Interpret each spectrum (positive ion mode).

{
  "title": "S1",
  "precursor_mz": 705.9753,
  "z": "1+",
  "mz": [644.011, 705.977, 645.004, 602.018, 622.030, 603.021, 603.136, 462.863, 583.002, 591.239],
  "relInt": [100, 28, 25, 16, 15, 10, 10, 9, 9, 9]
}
Best formula C19H22FNO20S2 as [M+K]+; not identified further. RT 3.0 min.
Peak assignments: 705.977: precursor | 603.021: C17H21FKO20+ | 602.018: C17H22FKNO17S+

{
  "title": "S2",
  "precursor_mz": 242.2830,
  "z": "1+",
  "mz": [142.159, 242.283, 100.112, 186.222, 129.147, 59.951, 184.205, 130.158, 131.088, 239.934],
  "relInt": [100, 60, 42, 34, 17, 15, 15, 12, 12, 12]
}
Ion formula C16H36N+; adduct and structure open. Class: Organonitrogen compounds. Confidence 0.98. RT 4.8 min.
Peak assignments: 242.283: precursor | 186.222: C12H28N+ | 184.205: C12H26N+ | 142.159: C9H20N+ | 130.158: C8H20N+ | 100.112: C6H14N+

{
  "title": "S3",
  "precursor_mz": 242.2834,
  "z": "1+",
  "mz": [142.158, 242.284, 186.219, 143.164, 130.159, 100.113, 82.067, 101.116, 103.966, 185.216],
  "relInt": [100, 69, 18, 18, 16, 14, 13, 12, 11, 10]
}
Ion formula C16H36N+; adduct and structure open. Class: Organonitrogen compounds. Confidence 0.99. RT 12.2 min.
Peak assignments: 242.284: precursor | 142.158: C9H20N+ | 130.159: C8H20N+ | 100.113: C6H14N+

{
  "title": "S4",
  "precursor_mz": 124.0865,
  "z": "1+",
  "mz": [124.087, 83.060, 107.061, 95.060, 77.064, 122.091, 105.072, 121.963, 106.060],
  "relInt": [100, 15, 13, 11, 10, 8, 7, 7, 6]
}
Ion formula C6H10N3+; adduct and structure open. Confidence 0.97. RT 14.0 min.
Peak assignments: 124.087: precursor | 107.061: C6H7N2+ | 95.060: C5H7N2+ | 83.060: C4H7N2+

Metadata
Instrument: maXis
Sample metadata: method: C18 reverse phase, positive ESI LC-MS/MS; run type: blank
Tags: Metabolomics
Repository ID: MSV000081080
